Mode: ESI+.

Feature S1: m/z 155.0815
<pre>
• 67.0544  0.58 <C5H7+ (C2H4N2O2 lost)>
• 70.0652  0.33 <C4H8N+ (C3H3NO2 lost)>
• 81.0699  0.21 <C6H9+ (CH2N2O2 lost)>
• 95.0855  0.20
• 98.0601  0.22 <C5H8NO+ (C2H3NO lost)>
• 109.1012  0.25
• 113.9637  0.20
• 114.0663  0.15
• 127.0866  0.28 <C6H11N2O+ (CO lost)>
• 155.0814  1.00 <precursor>
</pre>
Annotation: Composition C7H11N2O2+; not identified further. Estimated probability 0.97. Observed at 0.1 min.

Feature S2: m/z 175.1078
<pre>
• 72.0809  0.32 <C4H10N+ (C3H5NO3 lost)>
• 84.0808  0.53 <C5H10N+ (C2H5NO3 lost)>
• 88.0216  0.09
• 91.0543  0.12
• 112.0757  1.00 <C6H10NO+ (CH5NO2 lost)>
• 119.0856  0.10
• 130.0652  0.19
• 130.0864  0.11 <C6H12NO2+ (CH3NO lost)>
• 158.0599  0.11
• 175.1093  0.11 <precursor>
</pre>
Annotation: Composition C7H15N2O3+; not identified further. Estimated probability 1.00. Observed at 0.1 min.

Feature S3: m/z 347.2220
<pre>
• 81.0699  0.24 <C6H9+>
• 93.0701  0.30 <C7H9+>
• 95.0856  0.29 <C7H11+>
• 105.0699  0.18 <C8H9+>
• 107.0854  0.20 <C8H11+>
• 269.1899  0.22 <C19H25O+ (C2H6O3 lost)>
• 293.1919  0.22
• 311.2005  0.29 <C21H27O2+ (2 H2O lost)>
• 329.2108  0.59 <C21H29O3+ (H2O lost)>
• 347.2215  1.00 <precursor>
</pre>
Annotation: Composition C21H31O4+; not identified further. Estimated probability 1.00. Observed at 0.1 min.
Candidates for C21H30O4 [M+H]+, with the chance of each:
- CC(=O)C1CCC2C3=CC(=O)C4CC(O)CCC4(C)C3C(O)CC12C: 0.08
- CC(=O)C1CCC2C3C(=O)C=C4CC(O)CCC4(C)C3C(O)CC12C: 0.07
- CC(=O)C1CCC2C3=CC(=O)C4CC(O)C(O)CC4(C)C3CCC12C: 0.04
- CC(=O)C1(O)CCC2C3C(=O)C=C4CC(O)CCC4(C)C3CCC21C: 0.04
- something else: 0.77

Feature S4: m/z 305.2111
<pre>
• 67.0544  0.60 <C5H7+>
• 81.0699  1.00 <C6H9+>
• 93.0699  0.80 <C7H9+>
• 95.0855  0.80 <C7H11+>
• 105.0699  0.57 <C8H9+>
• 107.0857  0.55 <C8H11+ (C11H18O3 lost)>
• 121.1012  0.54 <C9H13+ (C10H16O3 lost)>
• 269.1897  0.58
• 287.2001  0.60 <C19H27O2+ (H2O lost)>
• 305.2108  0.53 <precursor>
</pre>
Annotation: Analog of 2-Androstenone (CC12CCC3C(CCC4CC=CCC43C)C1CCC2=O); mass difference +31.9898, +O2. Formula C19H28O3, [M+H]+. Likely change: two more oxygens. Treat the relationship as a lead only. Observed at 0.1 min.

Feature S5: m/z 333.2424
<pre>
• 81.0701  0.38 <C6H9+>
• 93.0698  0.32 <C7H9+>
• 95.0856  0.60 <C7H11+>
• 105.0700  0.41 <C8H9+>
• 145.1014  0.41 <C11H13+ (C10H20O3 lost)>
• 159.1170  0.36 <C12H15+ (C9H18O3 lost)>
• 279.2098  0.50 <C21H27+ (3 H2O lost)>
• 297.2210  1.00 <C21H29O+ (2 H2O lost)>
• 315.2314  0.78 <C21H31O2+ (H2O lost)>
• 333.2420  0.81 <precursor>
</pre>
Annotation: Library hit: Alfaxalone; C21H32O3; [M+H]+; CC(=O)C1CCC2C3CCC4CC(O)CCC4(C)C3C(=O)CC12C. Observed at 0.2 min.

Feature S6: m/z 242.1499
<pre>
• 57.0702  0.26 <C4H9+ (C7H11N3O3 lost)>
• 69.0699  0.26 <C5H9+ (C6H11N3O3 lost)>
• 70.0654  0.24 <C4H8N+ (C7H12N2O3 lost)>
• 72.0808  0.18 <C4H10N+ (C7H10N2O3 lost)>
• 84.0445  0.73 <C4H6NO+ (C7H14N2O2 lost)>
• 84.0809  0.21 <C5H10N+ (C6H10N2O3 lost)>
• 86.0965  1.00 <C5H12N+ (C6H8N2O3 lost)>
• 129.0658  0.21 <C5H9N2O2+ (C6H11NO lost)>
• 197.1288  0.81 <C10H17N2O2+ (CH3NO lost)>
• 225.1232  0.36 <C11H17N2O3+ (NH3 lost)>
</pre>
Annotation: Likely formula C11H19N3O3 ([M+H]+, ion C11H20N3O3+). Estimated probability 0.71. Observed at 0.2 min.
Candidates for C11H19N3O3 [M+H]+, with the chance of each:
- CC(C)CC1NC(=O)C(CCC(N)=O)NC1=O: 0.45
- 3-(5-butan-2-yl-3,6-dioxopiperazin-2-yl)propanamide, CCC(C)C1NC(=O)C(CCC(N)=O)NC1=O (in silico): 0.07
- something else: 0.48

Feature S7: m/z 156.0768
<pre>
• 74.0965  0.05
• 83.0604  0.07 <C4H7N2+ (C2H3NO2 lost)>
• 93.0448  0.06 <C5H5N2+ (CH5NO2 lost)>
• 95.0604  0.07 <C5H7N2+ (CH3NO2 lost)>
• 110.0713  1.00 <C5H8N3+ histidine immonium>
• 112.0524  0.03
• 156.0768  0.14 <precursor>
</pre>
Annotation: [M+H]+ of histidine (C6H9N3O2); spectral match. NC(Cc1cnc[nH]1)C(=O)O. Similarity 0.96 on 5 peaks. Observed at 0.3 min.

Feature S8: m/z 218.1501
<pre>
• 84.0445  0.05 <C4H6NO+ (C5H14N2O2 lost)>
• 84.0808  1.00 <C5H10N+ (C4H10N2O3 lost)>
• 85.0284  0.04
• 129.1023  0.36 <C6H13N2O+ (C3H7NO2 lost)>
• 130.0500  0.05 <C5H8NO3+ (C4H12N2 lost)>
• 130.0864  0.28 <C6H12NO2+ (C3H8N2O lost)>
• 147.0766  0.05 <C5H11N2O3+ (C4H9N lost)>
• 147.1129  0.27 <C6H15N2O2+ (C3H5NO lost)>
• 201.1234  0.06 <C9H17N2O3+ (NH3 lost)>
• 218.1504  0.24 <precursor>
</pre>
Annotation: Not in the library, but it fragments like H-Lys-Leu-OH (CC(C)CC(NC(=O)C(N)CCCCN)C(=O)O) offset by -42.0470 = -C3H6. That gives C9H19N3O3 ([M+H]+). The formula is firmer than the structure. Observed at 0.3 min.

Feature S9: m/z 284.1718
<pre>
• 70.0652  0.15 <C4H8N+>
• 83.0604  0.07 <C4H7N2+>
• 84.0808  0.10 <C5H10N+>
• 93.0448  0.06 <C5H5N2+ (C7H17N3O3 lost)>
• 110.0713  1.00 <C5H8N3+ (C7H14N2O3 lost)>
• 129.1022  0.06 <C6H13N2O+ (C6H9N3O2 lost)>
• 152.0567  0.11
• 156.0768  0.13 <C6H10N3O2+ (C6H12N2O lost)>
• 266.1611  0.11 <C12H20N5O2+ (H2O lost)>
• 284.1713  0.20 <precursor>
</pre>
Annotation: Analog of histidyl-dl-valine (CC(C)C(NC(=O)C(N)Cc1c[nH]cn1)C(=O)O); mass difference +29.0265, +CH3N. Likely C12H21N5O3, observed as [M+H]+. Treat the relationship as a lead only. Observed at 0.3 min.

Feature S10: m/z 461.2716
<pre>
• 60.0447  0.32 <C2H6NO+>
• 84.0808  0.84 <C5H10N+>
• 86.0965  0.49 <C5H12N+>
• 115.0503  0.24 <C4H7N2O2+>
• 129.1023  0.33 <C6H13N2O+>
• 130.0864  0.22 <C6H12NO2+>
• 147.1129  0.24 <C6H15N2O2+>
• 157.0609  0.17 <C6H9N2O3+>
• 202.0824  0.34 <C7H12N3O4+>
• 461.2746  1.00 <precursor>
</pre>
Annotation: Likely formula C19H36N6O7 ([M+H]+, ion C19H37N6O7+). Estimated probability 0.94. Observed at 0.3 min.

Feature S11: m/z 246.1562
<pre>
• 70.0652  0.47 <C4H8N+ (C5H12N4O3 lost)>
• 72.0808  0.79 <C4H10N+ (C5H10N4O3 lost)>
• 84.0808  0.94 <C5H10N+ (C4H10N4O3 lost)>
• 86.0964  0.35 <C5H12N+ (C4H8N4O3 lost)>
• 129.1023  0.33 <C6H13N2O+ (C3H7N3O2 lost)>
• 130.0865  0.28 <C6H12NO2+ (C3H8N4O lost)>
• 147.0765  0.20 <C5H11N2O3+ (C4H9N3 lost)>
• 147.1128  0.33 <C6H15N2O2+ (C3H5N3O lost)>
• 175.1191  0.28 <C6H15N4O2+ (C3H5NO lost)>
• 246.1562  1.00 <precursor>
</pre>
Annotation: Likely formula C9H19N5O3 ([M+H]+, ion C9H20N5O3+). Estimated probability 0.95. Observed at 0.3 min.
Candidates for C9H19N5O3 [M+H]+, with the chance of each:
- alanylarginine, CC(N)C(=O)NC(CCCN=C(N)N)C(=O)O: 0.15
- Arginylalanine, CC(NC(=O)C(N)CCCNC(=N)N)C(=O)O: 0.04
- something else: 0.81

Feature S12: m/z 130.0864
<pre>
• 56.0498  0.03
• 84.0445  0.41 <C4H6NO+ (C2H6O lost)>
• 84.0808  1.00 <C5H10N+ (CH2O2 lost)>
• 86.0965  0.04
• 130.0864  0.23 <precursor>
</pre>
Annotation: Composition C6H12NO2+; not identified further. May be an in-source fragment. Estimated probability 1.00. Observed at 0.3 min.

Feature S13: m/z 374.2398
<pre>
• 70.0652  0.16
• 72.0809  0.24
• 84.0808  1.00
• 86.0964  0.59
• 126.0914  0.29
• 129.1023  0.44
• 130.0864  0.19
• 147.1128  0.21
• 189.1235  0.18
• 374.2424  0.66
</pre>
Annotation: Unassigned. Observed at 0.4 min.

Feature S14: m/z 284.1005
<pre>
• 70.0652  0.32 <C4H8N+>
• 83.0604  0.08 <C4H7N2+>
• 84.0808  0.09 <C5H10N+>
• 110.0713  1.00 <C5H8N3+ (C5H11KO4 lost)>
• 116.0706  0.12 <C5H10NO2+ (C5H9KN2O2 lost)>
• 141.1022  0.09 <C7H13N2O+ (C3H6KNO3 lost)>
• 152.0567  0.59
• 156.0768  0.13 <C6H10N3O2+ (C4H9KO2 lost)>
• 169.0972  0.11 <C8H13N2O2+ (C2H6KNO2 lost)>
• 266.1614  0.09
</pre>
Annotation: Likely formula C10H19N3O4 ([M+K]+, ion C10H19KN3O4+). Class: Carboxylic acids and derivatives. Another ion of the same compound would help confirm this. Estimated probability 0.92. Observed at 0.4 min.

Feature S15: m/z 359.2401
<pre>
• 70.0652  0.61 <C4H8N+>
• 72.0808  0.30 <C4H10N+>
• 84.0808  0.34 <C5H10N+>
• 86.0964  1.00 <C5H12N+>
• 129.1023  0.15 <C6H13N2O+>
• 130.0861  0.16 <C6H12NO2+>
• 147.1129  0.23 <C6H15N2O2+>
• 157.1336  0.20 <C8H17N2O+>
• 175.1191  0.35 <C6H15N4O2+ (C9H16N2O2 lost)>
• 359.2367  0.73 <precursor>
</pre>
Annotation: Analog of leucylisoleucylarginine (CCC(C)C(NC(=O)C(N)CC(C)C)C(=O)NC(CCCN=C(N)N)C(=O)O); mass difference -42.0470, -C3H6. Formula C15H30N6O4, [M+H]+. Treat the relationship as a lead only. Observed at 0.4 min.

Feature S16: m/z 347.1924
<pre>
• 70.0652  0.18 <C4H8N+>
• 72.0809  1.00 <C4H10N+>
• 84.0444  0.33 <C4H6NO+>
• 84.0808  0.86 <C5H10N+>
• 86.0964  0.56 <C5H12N+>
• 129.1023  0.52 <C6H13N2O+>
• 130.0500  0.24 <C5H8NO3+>
• 147.0765  0.29 <C5H11N2O3+>
• 147.1129  0.21 <C6H15N2O2+>
• 173.1286  0.28 <C8H17N2O2+ (C6H10N2O4 lost)>
</pre>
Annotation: Likely formula C14H26N4O6 ([M+H]+, ion C14H27N4O6+). Estimated probability 0.96. Observed at 0.5 min.

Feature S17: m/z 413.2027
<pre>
• 70.0652  1.00 <C4H8N+>
• 84.0444  0.02
• 110.0714  0.10 <C5H8N3+>
• 187.1079  0.56 <C8H15N2O3+>
• 199.1079  0.09 <C9H15N2O3+>
• 227.1028  0.09 <C10H15N2O4+ (C8H14N2O3 lost)>
• 413.2070  0.05 <precursor>
</pre>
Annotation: Likely formula C18H28N4O7 ([M+H]+, ion C18H29N4O7+). Estimated probability 0.99. Observed at 0.5 min.
Candidates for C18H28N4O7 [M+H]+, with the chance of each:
- CC(NC(=O)C1CCCN1C(=O)C(CCC(=O)O)NC(=O)C1CCCN1)C(=O)O (in silico): 0.20
- something else: 0.80

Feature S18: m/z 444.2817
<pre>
• 70.0652  0.34 <C4H8N+>
• 72.0808  0.15 <C4H10N+>
• 74.0601  0.06 <C3H8NO+>
• 84.0808  0.87 <C5H10N+>
• 101.0710  0.06 <C4H9N2O+>
• 129.1022  1.00 <C6H13N2O+>
• 130.0863  0.07 <C6H12NO2+>
• 173.1284  0.16 <C8H17N2O2+>
• 244.1655  0.19 <C11H22N3O3+>
• 444.2823  0.49 <precursor>
</pre>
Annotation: Likely formula C20H37N5O6 ([M+H]+, ion C20H38N5O6+). Estimated probability 0.93. Observed at 0.6 min.

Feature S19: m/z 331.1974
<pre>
• 70.0652  0.68 <C4H8N+>
• 72.0808  0.72 <C4H10N+>
• 84.0444  0.27 <C4H6NO+>
• 84.0808  1.00 <C5H10N+>
• 86.0964  0.72 <C5H12N+>
• 129.1022  0.70 <C6H13N2O+>
• 143.1179  0.38 <C7H15N2O+ (C7H12N2O4 lost)>
• 161.0920  0.27 <C6H13N2O3+ (C8H14N2O2 lost)>
• 171.1127  0.23 <C8H15N2O2+ (C6H12N2O3 lost)>
• 331.1993  0.24 <precursor>
</pre>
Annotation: Likely formula C14H26N4O5 ([M+H]+, ion C14H27N4O5+). Estimated probability 0.97. Observed at 0.6 min.
Candidates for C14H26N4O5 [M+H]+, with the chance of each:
- Ala-Leu-Gln, CC(C)CC(NC(=O)C(C)N)C(=O)NC(CCC(N)=O)C(=O)O: 0.10
- Ile-Ala-Gln, CCC(C)C(N)C(=O)NC(C)C(=O)NC(CCC(N)=O)C(=O)O: 0.06
- Leu-Ala-Gln, CC(C)CC(N)C(=O)NC(C)C(=O)NC(CCC(N)=O)C(=O)O: 0.05
- Ala-Ile-Gln, CCC(C)C(NC(=O)C(C)N)C(=O)NC(CCC(N)=O)C(=O)O: 0.05
- something else: 0.74

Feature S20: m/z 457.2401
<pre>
• 70.0652  0.19 <C4H8N+>
• 84.0808  0.08 <C5H10N+>
• 86.0964  0.17 <C5H12N+>
• 110.0713  1.00 <C5H8N3+>
• 156.0768  0.12 <C6H10N3O2+>
• 173.1285  0.07 <C8H17N2O2+>
• 239.1140  0.11 <C10H15N4O3+>
• 257.1244  0.18 <C10H17N4O4+>
• 338.1822  0.09 <C15H24N5O4+ (C4H9NO3 lost)>
• 457.2399  0.18 <precursor>
</pre>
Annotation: Likely formula C19H32N6O7 ([M+H]+, ion C19H33N6O7+). Class: Polypeptides. Estimated probability 0.94. Observed at 0.6 min.
Candidates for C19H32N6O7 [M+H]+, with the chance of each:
- CCC(C)C(NC(=O)C(N)CO)C(=O)NC(Cc1cnc[nH]1)C(=O)NC(C(=O)O)C(C)O (in silico): 0.08
- CC(C)CC(NC(=O)C(N)CO)C(=O)NC(Cc1cnc[nH]1)C(=O)NC(C(=O)O)C(C)O (in silico): 0.03
- something else: 0.89

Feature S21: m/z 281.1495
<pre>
• 55.0546  0.11 <C4H7+>
• 70.0652  0.10 <C4H8N+>
• 72.0808  1.00 <C4H10N+>
• 84.0808  0.17 <C5H10N+ (C9H11NO4 lost)>
• 86.0964  0.10 <C5H12N+ (C9H9NO4 lost)>
• 91.0542  0.13 <C7H7+ (C7H14N2O4 lost)>
• 120.0808  0.71 <C8H10N+ (C6H11NO4 lost)>
• 136.0758  0.63 <C8H10NO+ (C6H11NO3 lost)>
• 182.0813  0.12 <C9H12NO3+ (C5H9NO lost)>
• 281.1499  0.10 <precursor>
</pre>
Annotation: Likely formula C14H20N2O4 ([M+H]+, ion C14H21N2O4+). Class: Carboxylic acids and derivatives. Estimated probability 0.98. Observed at 0.6 min.
Candidates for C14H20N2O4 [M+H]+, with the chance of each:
- Val-Tyr, CC(C)C(N)C(=O)NC(Cc1ccc(O)cc1)C(=O)O: 0.17
- Tyrosyl-Valine, CC(C)C(NC(=O)C(N)Cc1ccc(O)cc1)C(=O)O: 0.04
- something else: 0.79

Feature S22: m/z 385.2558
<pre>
• 60.0559  0.09
• 70.0652  1.00 <C4H8N+>
• 84.0808  0.11 <C5H10N+>
• 86.0965  0.13 <C5H12N+>
• 110.0714  0.14 <C5H8N3+>
• 112.0869  0.09 <C5H10N3+>
• 116.0706  0.09 <C5H10NO2+>
• 175.1190  0.24 <C6H15N4O2+>
• 253.0755  0.08
• 385.2563  0.77 <precursor>
</pre>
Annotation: Likely formula C17H32N6O4 ([M+H]+, ion C17H33N6O4+). Class: Polypeptides. Estimated probability 0.98. Observed at 0.6 min.
Candidates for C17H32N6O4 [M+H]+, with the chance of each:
- leucylprolylarginine, CC(C)CC(N)C(=O)N1CCCC1C(=O)NC(CCCN=C(N)N)C(=O)O: 0.18
- Ile-Pro-Arg, CCC(C)C(N)C(=O)N1CCCC1C(=O)NC(CCCN=C(N)N)C(=O)O: 0.12
- something else: 0.70

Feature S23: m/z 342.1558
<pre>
• 70.0652  0.62 <C4H8N+>
• 83.0603  0.09 <C4H7N2+>
• 93.0447  0.07 <C5H5N2+>
• 110.0713  1.00 <C5H8N3+>
• 116.0706  0.10 <C5H10NO2+>
• 156.0767  0.07 <C6H10N3O2+ (C11H10N2O lost)>
• 199.1077  0.12 <C9H15N2O3+ (C8H5N3 lost)>
• 227.1026  0.25
• 324.1451  0.08 <C17H18N5O2+ (H2O lost)>
• 342.1567  0.19 <precursor>
</pre>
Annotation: Composition C17H20N5O3+; not identified further. Estimated probability 1.00. Observed at 0.7 min.

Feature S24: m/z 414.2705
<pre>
• 70.0652  1.00 <C4H8N+>
• 72.0808  0.11
• 84.0808  0.41 <C5H10N+>
• 86.0964  0.15
• 110.0713  0.10
• 127.0866  0.10
• 129.1021  0.41 <C6H13N2O+>
• 229.1547  0.17 <C11H21N2O3+ (C8H15N3O2 lost)>
• 244.1655  0.12 <C11H22N3O3+ (C8H14N2O2 lost)>
• 414.2733  0.44 <precursor>
</pre>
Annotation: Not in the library, but it fragments like alanylprolyllysine (CC(N)C(=O)N1CCCC1C(=O)NC(CCCCN)C(=O)O) offset by +99.0684 = +C5H9NO. Formula C19H35N5O5, [M+H]+. The scaffold is a hypothesis. Observed at 0.7 min.

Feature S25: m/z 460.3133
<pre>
• 70.0652  0.22 <C4H8N+>
• 72.0808  0.17 <C4H10N+>
• 84.0444  0.21 <C4H6NO+>
• 84.0808  1.00 <C5H10N+>
• 86.0964  0.70 <C5H12N+>
• 102.0550  0.07 <C4H8NO2+>
• 129.1022  0.63 <C6H13N2O+>
• 130.0499  0.07 <C5H8NO3+>
• 147.0763  0.07 <C5H11N2O3+>
• 242.1499  0.09 <C11H20N3O3+>
</pre>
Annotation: Likely formula C21H41N5O6 ([M+H]+, ion C21H42N5O6+). Estimated probability 0.94. Observed at 0.8 min.
Candidates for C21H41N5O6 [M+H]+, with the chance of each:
- CC(C)CC(NC(=O)C(NC(=O)C(N)CCCCN)C(C)C)C(=O)NC(C(=O)O)C(C)O (in silico): 0.08
- CCC(C)C(NC(=O)C(NC(=O)C(N)CCCCN)C(C)C)C(=O)NC(C(=O)O)C(C)O (in silico): 0.03
- something else: 0.89

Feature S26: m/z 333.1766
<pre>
• 60.0447  0.66 <C2H6NO+>
• 84.0808  1.00 <C5H10N+>
• 86.0964  0.65 <C5H12N+>
• 115.0500  0.18 <C4H7N2O2+>
• 129.1022  0.25 <C6H13N2O+>
• 130.0651  0.18 <C9H8N+>
• 159.0917  0.28 <C10H11N2+ (C3H14N2O6 lost)>
• 170.0600  0.16 <C11H8NO+ (C2H17N3O5 lost)>
• 202.0822  0.37 <C7H12N3O4+ (C6H13NO2 lost)>
• 270.1447  0.17 <C12H20N3O4+ (CH5NO2 lost)>
</pre>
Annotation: Likely formula C13H24N4O6 ([M+H]+, ion C13H25N4O6+). Estimated probability 1.00. Observed at 0.8 min.
Candidates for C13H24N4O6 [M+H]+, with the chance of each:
- CCC(C)C(NC(=O)CNC(=O)CNC(=O)C(N)CO)C(=O)O (in silico): 0.07
- CC(C)CC(NC(=O)CNC(=O)CNC(=O)C(N)CO)C(=O)O (in silico): 0.06
- Ser-Asn-Ile, CCC(C)C(NC(=O)C(CC(N)=O)NC(=O)C(N)CO)C(=O)O: 0.04
- Ser-Asn-Leu, CC(C)CC(NC(=O)C(CC(N)=O)NC(=O)C(N)CO)C(=O)O: 0.04
- something else: 0.79

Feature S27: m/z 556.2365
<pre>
• 70.0652  0.03
• 83.0604  0.11 <C4H7N2+>
• 93.0448  0.08 <C5H5N2+>
• 110.0713  1.00 <C5H8N3+>
• 122.0713  0.06 <C6H8N3+>
• 167.0928  0.06 <C7H11N4O+>
• 195.0878  0.12 <C8H11N4O2+>
• 310.1146  0.03
• 425.1415  0.04
• 556.2350  0.21 <precursor>
</pre>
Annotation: Likely formula C22H33N7O10 ([M+H]+, ion C22H34N7O10+). Class: Polypeptides. Estimated probability 0.99. Observed at 0.8 min.
Candidates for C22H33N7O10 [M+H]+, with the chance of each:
- CC(C)CC(NC(=O)C(CC(=O)O)NC(=O)C(CC(=O)O)NC(=O)CNC(=O)C(N)Cc1cnc[nH]1)C(=O)O (in silico): 0.08
- CCC(C)C(NC(=O)C(CC(=O)O)NC(=O)C(CC(=O)O)NC(=O)CNC(=O)C(N)Cc1cnc[nH]1)C(=O)O (in silico): 0.06
- something else: 0.86

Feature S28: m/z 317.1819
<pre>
• 70.0652  0.39 <C4H8N+>
• 72.0808  0.22 <C4H10N+>
• 75.0554  0.22 <C2H7N2O+>
• 84.0444  0.27 <C4H6NO+>
• 84.0808  0.31 <C5H10N+>
• 86.0964  1.00 <C5H12N+>
• 124.0394  0.15 <C6H6NO2+ (C7H19N3O3 lost)>
• 129.1022  0.15 <C6H13N2O+ (C7H12N2O4 lost)>
• 169.0607  0.15 <C7H9N2O3+ (C6H16N2O2 lost)>
• 186.0874  0.30 <C7H12N3O3+ (C6H13NO2 lost)>
</pre>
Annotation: Likely formula C13H24N4O5 ([M+H]+, ion C13H25N4O5+). Estimated probability 0.97. Observed at 0.8 min.
Candidates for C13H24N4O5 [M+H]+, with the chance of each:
- Gln-Gly-Ile, CCC(C)C(NC(=O)CNC(=O)C(N)CCC(N)=O)C(=O)O: 0.09
- Gln-Gly-Leu, CC(C)CC(NC(=O)CNC(=O)C(N)CCC(N)=O)C(=O)O: 0.05
- something else: 0.86

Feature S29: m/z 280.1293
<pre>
• 70.0652  0.25 <C4H8N+>
• 84.0808  0.20 <C5H10N+ (C8H8N2O4 lost)>
• 87.0553  0.25 <C3H7N2O+ (C10H11NO3 lost)>
• 91.0542  0.29 <C7H7+ benzyl/tropylium>
• 120.0808  1.00 <C8H10N+ phenylalanine immonium>
• 166.0862  0.20 <C9H12NO2+ (C4H6N2O2 lost)>
• 175.0866  0.24 <C10H11N2O+ (C3H7NO3 lost)>
• 177.1022  0.16 <C10H13N2O+ (C3H5NO3 lost)>
• 200.0707  0.35 <C12H10NO2+ (CH8N2O2 lost)>
• 246.0761  0.26
</pre>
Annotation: [M+H]+, C13H17N3O4, NC(=O)CC(N)C(=O)NC(Cc1ccccc1)C(=O)O, asparaginyl-phenylalanine [level 2]. Observed at 0.9 min.

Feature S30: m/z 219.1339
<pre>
• 60.0447  1.00 <C2H6NO+ (C7H13NO3 lost)>
• 70.0652  0.09 <C4H8N+ (C5H11NO4 lost)>
• 72.0808  0.26 <C4H10N+ (C5H9NO4 lost)>
• 86.0964  0.88 <C5H12N+ (C4H7NO4 lost)>
• 110.0713  0.13
• 132.1020  0.59 <C6H14NO2+ (C3H5NO2 lost)>
• 156.0768  0.09
• 173.1285  0.33 <C8H17N2O2+ (CH2O2 lost)>
• 201.1235  0.08 <C9H17N2O3+ (H2O lost)>
• 219.1341  0.22 <precursor>
</pre>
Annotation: Composition C9H19N2O4+; not identified further. Estimated probability 1.00. Observed at 0.9 min.

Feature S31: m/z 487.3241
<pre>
• 70.0652  0.87 <C4H8N+>
• 72.0809  0.64 <C4H10N+>
• 83.0604  0.24 <C4H7N2+>
• 84.0444  0.40 <C4H6NO+>
• 84.0808  1.00 <C5H10N+>
• 86.0965  0.51 <C5H12N+>
• 110.0713  0.23 <C5H8N3+>
• 129.1023  0.40 <C6H13N2O+>
• 196.1445  0.26 <C10H18N3O+>
• 487.3284  0.63 <precursor>
</pre>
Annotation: Level 3: related to the [M+H]+ ion of glutaminylleucyllysine, CC(C)CC(NC(=O)C(N)CCC(N)=O)C(=O)NC(CCCCN)C(=O)O, with +C5H9NO (+99.0684 Da). So [M+H]+ of C22H42N6O6. The formula is firmer than the structure. Observed at 0.9 min.

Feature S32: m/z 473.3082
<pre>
• 70.0652  0.29 <C4H8N+>
• 72.0808  0.59 <C4H10N+>
• 84.0808  0.46 <C5H10N+>
• 86.0964  1.00 <C5H12N+>
• 129.1023  0.25 <C6H13N2O+>
• 130.0864  0.20 <C6H12NO2+>
• 147.1128  0.22 <C6H15N2O2+>
• 155.1180  0.17 <C8H15N2O+>
• 200.1395  0.46 <C9H18N3O2+>
• 473.3092  0.84 <precursor>
</pre>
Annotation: Likely formula C21H40N6O6 ([M+H]+, ion C21H41N6O6+). Estimated probability 1.00. Observed at 0.9 min.
Candidates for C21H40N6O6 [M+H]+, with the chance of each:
- CC(C)CC(NC(=O)C(N)CC(N)=O)C(=O)NC(C(=O)NC(CCCCN)C(=O)O)C(C)C (in silico): 0.17
- CCC(C)C(NC(=O)C(N)CC(N)=O)C(=O)NC(C(=O)NC(CCCCN)C(=O)O)C(C)C (in silico): 0.05
- something else: 0.78

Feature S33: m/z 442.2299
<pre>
• 70.0652  1.00 <C4H8N+>
• 84.0808  0.13 <C5H10N+>
• 86.0965  0.07 <C5H12N+>
• 110.0713  0.08 <C5H8N3+>
• 116.0706  0.20 <C5H10NO2+>
• 129.1022  0.10 <C6H13N2O+>
• 141.1022  0.18 <C7H13N2O+>
• 169.0972  0.17 <C8H13N2O2+>
• 215.1390  0.11 <C10H19N2O3+>
• 284.1606  0.22 <C13H22N3O4+ (C6H10N2O3 lost)>
</pre>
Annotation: Likely formula C19H31N5O7 ([M+H]+, ion C19H32N5O7+). Estimated probability 0.97. Observed at 1.0 min.
Candidates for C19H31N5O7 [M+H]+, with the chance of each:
- CC(NC(=O)C1CCCN1C(=O)C(C)NC(=O)C(N)CO)C(=O)N1CCCC1C(=O)O (in silico): 0.18
- something else: 0.82

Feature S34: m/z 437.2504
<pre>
• 70.0652  0.93 <C4H8N+>
• 72.0808  0.09 <C4H10N+>
• 84.0808  0.14 <C5H10N+>
• 86.0964  0.38 <C5H12N+>
• 110.0713  1.00 <C5H8N3+>
• 156.0768  0.80 <C6H10N3O2+>
• 157.1335  0.10 <C8H17N2O+>
• 235.1191  0.48 <C11H15N4O2+>
• 253.1297  0.95 <C11H17N4O3+ (C9H16N2O2 lost)>
• 437.2551  0.37 <precursor>
</pre>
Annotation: Likely formula C20H32N6O5 ([M+H]+, ion C20H33N6O5+). Estimated probability 0.99. Observed at 1.0 min.
Candidates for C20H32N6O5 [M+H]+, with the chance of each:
- CCC(C)C(NC(=O)C(C)N)C(=O)N1CCCC1C(=O)NC(Cc1cnc[nH]1)C(=O)O (in silico): 0.08
- CC(C)CC(NC(=O)C(C)N)C(=O)N1CCCC1C(=O)NC(Cc1cnc[nH]1)C(=O)O (in silico): 0.07
- something else: 0.85

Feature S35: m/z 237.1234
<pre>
• 70.0652  0.08 <C4H8N+ (C8H9NO3 lost)>
• 72.0808  0.09 <C4H10N+ (C8H7NO3 lost)>
• 84.0808  0.15 <C5H10N+ (C7H7NO3 lost)>
• 86.0964  0.08 <C5H12N+ (C7H5NO3 lost)>
• 120.0808  1.00 <C8H10N+ (C4H7NO3 lost)>
• 129.1022  0.06 <C6H13N2O+ (C6H4O2 lost)>
• 130.0863  0.05
• 166.0862  0.64 <C9H12NO2+ (C3H5NO lost)>
• 191.1178  0.05 <C11H15N2O+ (CH2O2 lost)>
• 237.1231  0.07 <precursor>
</pre>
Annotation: Level 3: related to the [M+H]+ ion of Glycyl-L-phenylalanine, NCC(=O)NC(Cc1ccccc1)C(=O)O, with +CH2 (+14.0157 Da). So [M+H]+ of C12H16N2O3. Treat the relationship as a lead only. Observed at 1.0 min.

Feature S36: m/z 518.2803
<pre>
• 70.0652  0.15 <C4H8N+>
• 72.0809  0.06 <C4H10N+>
• 84.0444  0.22 <C4H6NO+>
• 84.0808  1.00 <C5H10N+>
• 86.0964  0.22 <C5H12N+>
• 102.0550  0.10 <C4H8NO2+>
• 129.1022  0.35 <C6H13N2O+>
• 132.1020  0.06 <C6H14NO2+>
• 240.1342  0.07 <C11H18N3O3+>
• 518.2826  0.35 <precursor>
</pre>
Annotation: Composition C22H40N5O9+; not identified further. Estimated probability 0.99. Observed at 1.0 min.

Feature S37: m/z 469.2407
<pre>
• 70.0652  0.23 <C4H8N+>
• 83.0604  0.07 <C4H7N2+>
• 84.0445  0.07 <C4H6NO+>
• 84.0808  0.09 <C5H10N+>
• 86.0965  0.10 <C5H12N+>
• 110.0713  1.00 <C5H8N3+>
• 120.0808  0.12 <C8H10N+>
• 156.0770  0.13 <C6H10N3O2+>
• 267.1086  0.15 <C11H15N4O4+>
• 469.2367  0.21 <precursor>
</pre>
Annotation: Likely formula C20H32N6O7 ([M+H]+, ion C20H33N6O7+). Class: Polypeptides. Estimated probability 0.98. Observed at 1.0 min.
Candidates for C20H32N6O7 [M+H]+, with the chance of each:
- CC(C)CC(NC(=O)C(C)NC(=O)C(CCC(=O)O)NC(=O)C(N)Cc1cnc[nH]1)C(=O)O (in silico): 0.11
- CCC(C)C(NC(=O)C(C)NC(=O)C(CCC(=O)O)NC(=O)C(N)Cc1cnc[nH]1)C(=O)O (in silico): 0.07
- something else: 0.82

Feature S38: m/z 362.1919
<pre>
• 70.0652  0.09 <C4H8N+>
• 84.0444  0.16 <C4H6NO+>
• 86.0964  1.00 <C5H12N+>
• 102.0550  0.16 <C4H8NO2+>
• 120.0655  0.13 <C4H10NO3+>
• 136.0618  0.13
• 213.0871  0.07 <C9H13N2O4+ (C6H15NO3 lost)>
• 215.1390  0.29 <C10H19N2O3+ (C5H9NO4 lost)>
• 231.0974  0.12 <C9H15N2O5+ (C6H13NO2 lost)>
• 243.1339  0.36 <C11H19N2O4+ (C4H9NO3 lost)>
</pre>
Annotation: Likely formula C15H27N3O7 ([M+H]+, ion C15H28N3O7+). Estimated probability 0.99. Observed at 1.1 min.
Candidates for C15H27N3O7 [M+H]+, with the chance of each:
- Ile-Glu-Thr, CCC(C)C(N)C(=O)NC(CCC(=O)O)C(=O)NC(C(=O)O)C(C)O: 0.25
- Leu-Glu-Thr, CC(C)CC(N)C(=O)NC(CCC(=O)O)C(=O)NC(C(=O)O)C(C)O: 0.05
- something else: 0.70

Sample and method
Organism: Mus musculus
MS platform: Q Exactive
Health: healthy
Treatment: uninfected control
Method: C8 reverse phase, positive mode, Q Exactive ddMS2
Time: 89 days post infection
Setting: duodenum
Material: small intestine tissue
Distance from anus: 50 cm
Study: Mice GIMap Small-Intestine Positive
MassIVE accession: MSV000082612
